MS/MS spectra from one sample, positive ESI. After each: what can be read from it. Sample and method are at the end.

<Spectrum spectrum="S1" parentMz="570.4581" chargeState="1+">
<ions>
  <p peak_mz="133.085" intensity="100" assignment="C6H13O3+"/>
  <p peak_mz="134.088" intensity="11"/>
  <p peak_mz="177.111" intensity="67" assignment="C8H17O4+"/>
  <p peak_mz="178.114" intensity="10"/>
  <p peak_mz="183.209" intensity="16" assignment="C13H27+"/>
  <p peak_mz="221.139" intensity="14" assignment="C10H21O5+"/>
  <p peak_mz="227.235" intensity="14" assignment="C15H31O+"/>
  <p peak_mz="271.261" intensity="17" assignment="C17H35O2+"/>
  <p peak_mz="283.173" intensity="10" assignment="C12H27O7+"/>
  <p peak_mz="327.199" intensity="12" assignment="C14H31O8+"/>
  <p peak_mz="371.228" intensity="28" assignment="C16H35O9+ (C13H29N lost)"/>
  <p peak_mz="553.428" intensity="24" assignment="C29H61O9+ (NH3 lost)"/>
  <p peak_mz="554.433" intensity="14"/>
  <p peak_mz="568.418" intensity="48"/>
</ions>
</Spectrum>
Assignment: Ion C29H64NO9+, likely [M+NH4]+ of C29H60O9; structure open. Class: Organooxygen compounds. Retention time: 9.1 min.
Ranked candidates for C29H60O9 [M+NH4]+: CCCCCCCCCCCCCOCCOCCOCCOCCOCCOCCOCCOCCO 28%; CC(C)CCCCCCCCCCOCCOCCOCCOCCOCCOCCOCCOCCO 10%; not listed 62%

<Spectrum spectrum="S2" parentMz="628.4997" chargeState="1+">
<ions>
  <p peak_mz="131.072" intensity="11" assignment="C6H11O3+"/>
  <p peak_mz="133.086" intensity="100" assignment="C6H13O3+"/>
  <p peak_mz="135.100" intensity="13" assignment="C6H15O3+"/>
  <p peak_mz="177.111" intensity="68" assignment="C8H17O4+"/>
  <p peak_mz="178.115" intensity="10"/>
  <p peak_mz="197.225" intensity="16" assignment="C14H29+"/>
  <p peak_mz="221.138" intensity="22" assignment="C10H21O5+"/>
  <p peak_mz="241.249" intensity="13"/>
  <p peak_mz="285.279" intensity="25" assignment="C18H37O2+"/>
  <p peak_mz="329.301" intensity="12"/>
  <p peak_mz="415.253" intensity="32" assignment="C18H39O10+"/>
  <p peak_mz="611.471" intensity="31" assignment="C32H67O10+ (NH3 lost)"/>
  <p peak_mz="612.471" intensity="13" assignment="C31H66NO10+ (CH4 lost)"/>
  <p peak_mz="628.500" intensity="24" assignment="C32H70NO10+ precursor"/>
</ions>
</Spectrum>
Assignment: Ion C32H70NO10+, likely [M+NH4]+ of C32H66O10; structure open. Class: Organooxygen compounds. Retention time: 9.5 min.
Ranked candidates for C32H66O10 [M+NH4]+: CCCCCCCCCCCCCCOCCOCCOCCOCCOCCOCCOCCOCCOCCO 49%; not listed 51%

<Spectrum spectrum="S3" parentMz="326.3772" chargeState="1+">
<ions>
  <p peak_mz="184.205" intensity="2" assignment="C12H26N+ (C10H22 lost)"/>
  <p peak_mz="186.221" intensity="24" assignment="C12H28N+ (C10H20 lost)"/>
  <p peak_mz="187.221" intensity="3"/>
  <p peak_mz="326.377" intensity="100" assignment="C22H48N+ precursor"/>
</ions>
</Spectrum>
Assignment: [M]+ of C22H48N: Didecyl-dimethylammonium, CCCCCCCCCC[N+](C)(C)CCCCCCCCCC, or an isomer much like it. Class: Organonitrogen compounds. Retention time: 8.7 min.
Ranked candidates for C22H48N [M]+: Didecyl-dimethylammonium, CCCCCCCCCC[N+](C)(C)CCCCCCCCCC 96%; not listed 4%

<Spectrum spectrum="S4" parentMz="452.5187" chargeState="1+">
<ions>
  <p peak_mz="228.270" intensity="6" assignment="C15H34N+"/>
  <p peak_mz="229.270" intensity="1"/>
  <p peak_mz="242.285" intensity="2" assignment="C16H36N+"/>
  <p peak_mz="256.297" intensity="2" assignment="C17H38N+ (C14H28 lost)"/>
  <p peak_mz="270.315" intensity="11" assignment="C18H40N+ (C13H26 lost)"/>
  <p peak_mz="271.321" intensity="2"/>
  <p peak_mz="452.518" intensity="100" assignment="C31H66N+ precursor"/>
</ions>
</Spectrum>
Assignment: Composition C31H66N+; not identified further. Class: Organonitrogen compounds. Retention time: 11.9 min.
Ranked candidates for C31H66N [M]+: hexadecyl-dimethyl-tridecylazanium, CCCCCCCCCCCCCCCC[N+](C)(C)CCCCCCCCCCCCC 27%; not listed 73%

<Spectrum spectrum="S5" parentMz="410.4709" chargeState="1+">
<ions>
  <p peak_mz="228.269" intensity="13" assignment="C15H34N+ (C13H26 lost)"/>
  <p peak_mz="242.284" intensity="6" assignment="C16H36N+ (C12H24 lost)"/>
  <p peak_mz="396.414" intensity="6"/>
  <p peak_mz="410.469" intensity="100" assignment="C28H60N+ precursor"/>
</ions>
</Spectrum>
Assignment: Composition C28H60N+; not identified further. Class: Organonitrogen compounds. Retention time: 11.1 min.
Ranked candidates for C28H60N [M]+: dodecyl-ethyl-methyl-tridecan-2-ylazanium, CCCCCCCCCCCC[N+](C)(CC)C(C)CCCCCCCCCCC 27%; dimethyl-di(tridecyl)azanium, CCCCCCCCCCCCC[N+](C)(C)CCCCCCCCCCCCC 4%; not listed 69%

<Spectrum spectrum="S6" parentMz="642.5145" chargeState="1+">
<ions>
  <p peak_mz="117.089" intensity="11" assignment="C6H13O2+"/>
  <p peak_mz="133.085" intensity="100" assignment="C6H13O3+"/>
  <p peak_mz="141.163" intensity="12" assignment="C10H21+"/>
  <p peak_mz="155.179" intensity="12" assignment="C11H23+"/>
  <p peak_mz="177.111" intensity="64" assignment="C8H17O4+"/>
  <p peak_mz="211.241" intensity="12" assignment="C15H31+"/>
  <p peak_mz="221.136" intensity="16" assignment="C10H21O5+"/>
  <p peak_mz="255.267" intensity="11" assignment="C17H35O+"/>
  <p peak_mz="299.294" intensity="24" assignment="C19H39O2+"/>
  <p peak_mz="343.325" intensity="15"/>
  <p peak_mz="371.229" intensity="16" assignment="C16H35O9+"/>
  <p peak_mz="415.251" intensity="21" assignment="C18H39O10+"/>
  <p peak_mz="625.488" intensity="31" assignment="C33H69O10+ (NH3 lost)"/>
  <p peak_mz="642.514" intensity="19" assignment="C33H72NO10+ precursor"/>
</ions>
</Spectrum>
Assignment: Ion C33H72NO10+, likely [M+NH4]+ of C33H68O10; structure open. Class: Organooxygen compounds. Retention time: 9.9 min.
Ranked candidates for C33H68O10 [M+NH4]+: CCCCCCCCCCCCCCCOCCOCCOCCOCCOCCOCCOCCOCCOCCO 45%; not listed 55%

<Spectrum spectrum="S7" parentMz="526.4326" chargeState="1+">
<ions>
  <p peak_mz="133.086" intensity="100"/>
  <p peak_mz="134.088" intensity="11"/>
  <p peak_mz="177.112" intensity="63"/>
  <p peak_mz="183.210" intensity="24" assignment="C13H27+"/>
  <p peak_mz="221.136" intensity="12"/>
  <p peak_mz="227.234" intensity="9" assignment="C15H31O+"/>
  <p peak_mz="271.262" intensity="23" assignment="C17H35O2+"/>
  <p peak_mz="283.172" intensity="15"/>
  <p peak_mz="315.290" intensity="12"/>
  <p peak_mz="327.200" intensity="35" assignment="C14H31O8+ (C13H29N lost)"/>
  <p peak_mz="447.259" intensity="13"/>
  <p peak_mz="509.407" intensity="15" assignment="C27H57O8+ (NH3 lost)"/>
  <p peak_mz="510.411" intensity="12"/>
  <p peak_mz="524.393" intensity="19"/>
</ions>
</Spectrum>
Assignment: Ion C27H60NO8+, likely [M+NH4]+ of C27H56O8; structure open. Class: Organooxygen compounds. Retention time: 9.1 min.
Ranked candidates for C27H56O8 [M+NH4]+: CCCCCCCCCCCCCOCCOCCOCCOCCOCCOCCOCCO 23%; CC(C)CCCCCCCCCCOCCOCCOCCOCCOCCOCCOCCO 15%; not listed 62%

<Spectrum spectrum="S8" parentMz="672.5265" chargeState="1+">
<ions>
  <p peak_mz="117.090" intensity="15" assignment="C6H13O2+"/>
  <p peak_mz="133.085" intensity="97" assignment="C6H13O3+"/>
  <p peak_mz="141.163" intensity="14" assignment="C10H21+"/>
  <p peak_mz="177.112" intensity="100" assignment="C8H17O4+"/>
  <p peak_mz="178.115" intensity="30"/>
  <p peak_mz="197.225" intensity="28" assignment="C14H29+"/>
  <p peak_mz="221.138" intensity="30" assignment="C10H21O5+"/>
  <p peak_mz="241.250" intensity="13" assignment="C16H33O+"/>
  <p peak_mz="285.278" intensity="26" assignment="C18H37O2+"/>
  <p peak_mz="329.303" intensity="24" assignment="C20H41O3+"/>
  <p peak_mz="459.277" intensity="33" assignment="C20H43O11+"/>
  <p peak_mz="655.500" intensity="43" assignment="C34H71O11+ (NH3 lost)"/>
  <p peak_mz="656.504" intensity="19"/>
  <p peak_mz="672.527" intensity="43" assignment="C34H74NO11+ precursor"/>
</ions>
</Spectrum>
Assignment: Ion C34H74NO11+, likely [M+NH4]+ of C34H70O11; structure open. Class: Organooxygen compounds. Retention time: 9.4 min.
Ranked candidates for C34H70O11 [M+NH4]+: CCCCCCCCCCCCCCOCCOCCOCCOCCOCCOCCOCCOCCOCCOCCO 44%; not listed 56%

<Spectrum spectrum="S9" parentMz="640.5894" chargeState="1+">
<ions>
  <p peak_mz="255.233" intensity="15" assignment="C16H31O2+"/>
  <p peak_mz="256.238" intensity="6"/>
  <p peak_mz="283.264" intensity="100" assignment="C18H35O2+"/>
  <p peak_mz="284.267" intensity="23"/>
  <p peak_mz="285.266" intensity="4"/>
  <p peak_mz="309.268" intensity="8"/>
  <p peak_mz="311.293" intensity="13" assignment="C20H39O2+"/>
  <p peak_mz="312.302" intensity="5"/>
  <p peak_mz="638.575" intensity="4"/>
  <p peak_mz="640.588" intensity="20" assignment="C39H78NO5+ precursor"/>
</ions>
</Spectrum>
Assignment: Ion formula probably C39H78NO5+. Retention time: 12.3 min.

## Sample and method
Species named by the depositors: Homo sapiens
MS platform: maXis
Sample: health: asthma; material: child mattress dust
Study: Mattress Dust
